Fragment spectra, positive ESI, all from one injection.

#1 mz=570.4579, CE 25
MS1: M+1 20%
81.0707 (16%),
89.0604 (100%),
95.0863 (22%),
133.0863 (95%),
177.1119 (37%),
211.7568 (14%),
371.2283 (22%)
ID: C29H64NO9+; most likely C29H60O9 as [M+NH4]+. No structure assigned. Class: Organooxygen compounds. (p = 0.93). tR 875 s.
Structure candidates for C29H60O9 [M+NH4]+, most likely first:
CCCCCCCCCCCC(C)OCCOCCOCCOCCOCCOCCOCCOCCO 26%
CCCCCCCCCCCCCOCCOCCOCCOCCOCCOCCOCCOCCO 14%
CCCCCCCCCCC(CC)OCCOCCOCCOCCOCCOCCOCCOCCO (in silico) 4%
CCCCCCC(CCCCCC)OCCOCCOCCOCCOCCOCCOCCOCCO (in silico) 3%
other 53%
Fragment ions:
81.0707 C6H9+
89.0604 C4H9O2+
95.0863 C7H11+
133.0863 C6H13O3+
371.2283 C16H35O9+

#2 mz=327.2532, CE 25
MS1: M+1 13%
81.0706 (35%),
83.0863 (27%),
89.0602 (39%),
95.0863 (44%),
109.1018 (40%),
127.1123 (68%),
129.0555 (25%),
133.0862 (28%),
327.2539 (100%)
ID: The ion is C19H35O4+. (p = 1.00). tR 886 s.
Fragment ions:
81.0706 C6H9+
83.0863 C6H11+
95.0863 C7H11+
109.1018 C8H13+
127.1123 C8H15O+
129.0555 C6H9O3+
327.2539 precursor

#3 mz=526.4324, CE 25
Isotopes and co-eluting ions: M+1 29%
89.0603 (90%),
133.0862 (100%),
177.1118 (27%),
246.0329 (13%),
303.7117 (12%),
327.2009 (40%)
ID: C27H60NO8+; most likely C27H56O8 as [M+NH4]+. No structure assigned. Class: Organooxygen compounds. (p = 0.98). tR 873 s.
Structure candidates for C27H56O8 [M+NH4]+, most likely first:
CCCCCCCCCCCCCOCCOCCOCCOCCOCCOCCOCCO 19%
CCCCCCCCCCCC(C)OCCOCCOCCOCCOCCOCCOCCO (in silico) 10%
other 71%

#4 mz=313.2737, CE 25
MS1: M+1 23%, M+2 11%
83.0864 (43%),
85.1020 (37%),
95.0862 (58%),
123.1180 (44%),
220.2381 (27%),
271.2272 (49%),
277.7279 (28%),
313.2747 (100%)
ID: The ion is C19H37O3+. (p = 0.99). tR 883 s.
Fragment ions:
83.0864 C6H11+
85.1020 C6H13+
95.0862 C7H11+
123.1180 C9H15+
271.2272 C16H31O3+
313.2747 precursor

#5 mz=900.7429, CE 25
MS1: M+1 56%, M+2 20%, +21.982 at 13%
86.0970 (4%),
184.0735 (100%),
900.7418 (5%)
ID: C52H103NO8P+; most likely C52H102NO8P as [M+H]+. No structure assigned. Class: Glycerophospholipids. (p = 1.00). tR 884 s.
Fragment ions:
184.0735 C5H15NO4P+
900.7418 precursor

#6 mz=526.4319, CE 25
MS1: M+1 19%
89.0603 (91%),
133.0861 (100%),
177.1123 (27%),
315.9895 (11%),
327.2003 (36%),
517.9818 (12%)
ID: C27H60NO8+; most likely C27H56O8 as [M+NH4]+. No structure assigned. Class: Organooxygen compounds. (p = 0.98). tR 881 s.
Structure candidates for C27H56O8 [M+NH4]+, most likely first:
CCCCCCCCCCCCCOCCOCCOCCOCCOCCOCCOCCO 19%
CCCCCCCCCCCC(C)OCCOCCOCCOCCOCCOCCOCCO (in silico) 10%
other 71%

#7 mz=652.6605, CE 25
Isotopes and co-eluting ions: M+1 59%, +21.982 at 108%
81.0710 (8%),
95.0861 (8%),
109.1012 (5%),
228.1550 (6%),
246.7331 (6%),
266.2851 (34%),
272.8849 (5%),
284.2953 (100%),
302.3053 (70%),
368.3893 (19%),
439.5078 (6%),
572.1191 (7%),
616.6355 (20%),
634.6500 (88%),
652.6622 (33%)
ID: [M+H]+ of Cer 42:0;O2, C42H85NO3; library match, given at the level the spectrum supports. Sum composition; the individual chains are not resolved. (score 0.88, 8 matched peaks). tR 876 s.
Fragment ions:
95.0861 C7H11+
109.1012 C8H13+
266.2851 C18H36N+
284.2953 C18H38NO+
368.3893 C24H50NO+
652.6622 precursor

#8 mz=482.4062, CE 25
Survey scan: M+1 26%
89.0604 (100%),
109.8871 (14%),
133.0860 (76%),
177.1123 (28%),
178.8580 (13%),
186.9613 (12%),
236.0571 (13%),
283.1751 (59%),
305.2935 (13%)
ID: C25H56NO7+; most likely C25H52O7 as [M+NH4]+. No structure assigned. Class: Organooxygen compounds. (p = 0.91). tR 887 s.
Structure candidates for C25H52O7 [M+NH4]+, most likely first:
CCCCCCCCCCCCCOCCOCCOCCOCCOCCOCCO 28%
CCCCCCCCCCCC(C)OCCOCCOCCOCCOCCOCCO (in silico) 6%
other 66%

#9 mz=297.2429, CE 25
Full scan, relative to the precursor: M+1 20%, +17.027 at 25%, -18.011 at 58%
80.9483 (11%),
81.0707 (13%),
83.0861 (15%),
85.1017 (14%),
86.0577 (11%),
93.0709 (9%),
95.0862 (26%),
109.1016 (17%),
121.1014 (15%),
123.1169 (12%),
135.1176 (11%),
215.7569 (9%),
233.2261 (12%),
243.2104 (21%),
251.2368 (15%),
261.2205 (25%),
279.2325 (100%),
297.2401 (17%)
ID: The ion is C18H33O3+. (p = 1.00). tR 871 s.
Fragment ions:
81.0707 C6H9+
83.0861 C6H11+
85.1017 C6H13+
93.0709 C7H9+
95.0862 C7H11+
109.1016 C8H13+
121.1014 C9H13+
123.1169 C9H15+
135.1176 C10H15+
279.2325 C18H31O2+

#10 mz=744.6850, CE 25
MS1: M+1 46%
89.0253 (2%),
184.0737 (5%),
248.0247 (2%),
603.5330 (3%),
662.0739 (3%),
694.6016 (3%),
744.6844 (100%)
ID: Unknown. tR 868 s.

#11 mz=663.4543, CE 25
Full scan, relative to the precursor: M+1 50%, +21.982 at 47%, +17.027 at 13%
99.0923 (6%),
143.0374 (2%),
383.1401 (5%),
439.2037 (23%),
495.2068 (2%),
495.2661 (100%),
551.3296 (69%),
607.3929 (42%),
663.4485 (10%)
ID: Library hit: Tris(2,4-di-tert-butylphenyl)phosphate; C42H63O4P; [M+H]+; CC(C)(C)c1ccc(OP(=O)(Oc2ccc(C(C)(C)C)cc2C(C)(C)C)Oc2ccc(C(C)(C)C)cc2C(C)(C)C)c(C(C)(C)C)c1. Stereochemistry is not determined. (Organic acids and derivatives > Organic phosphoric acids and derivatives). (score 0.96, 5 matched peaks). tR 882 s.
Fragment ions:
551.3296 C34H48O4P+
607.3929 C38H56O4P+

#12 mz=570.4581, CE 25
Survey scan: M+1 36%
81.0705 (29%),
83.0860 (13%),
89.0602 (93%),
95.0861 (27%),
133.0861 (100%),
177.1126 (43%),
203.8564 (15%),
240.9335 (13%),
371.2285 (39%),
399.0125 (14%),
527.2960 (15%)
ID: C29H64NO9+; most likely C29H60O9 as [M+NH4]+. No structure assigned. (p = 0.91). tR 886 s.
Structure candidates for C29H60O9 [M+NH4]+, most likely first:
CCCCCCCCCCCC(C)OCCOCCOCCOCCOCCOCCOCCOCCO 26%
CCCCCCCCCCCCCOCCOCCOCCOCCOCCOCCOCCOCCO 14%
CCCCCCCCCCC(CC)OCCOCCOCCOCCOCCOCCOCCOCCO (in silico) 4%
CCCCCCC(CCCCCC)OCCOCCOCCOCCOCCOCCOCCOCCO (in silico) 3%
other 53%
Fragment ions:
81.0705 C6H9+
83.0860 C6H11+
89.0602 C4H9O2+
95.0861 C7H11+
133.0861 C6H13O3+
177.1126 C8H17O4+
371.2285 C16H35O9+

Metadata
Mass spectrometer: Thermo Q Exactive Orbitrap
Run details: method: positive ion mode; run type: pooled QC; sample source: Renal cancer cells (RCC4) Factor Value[Ion; material: Renal cancer cells (RCC4)
Dataset: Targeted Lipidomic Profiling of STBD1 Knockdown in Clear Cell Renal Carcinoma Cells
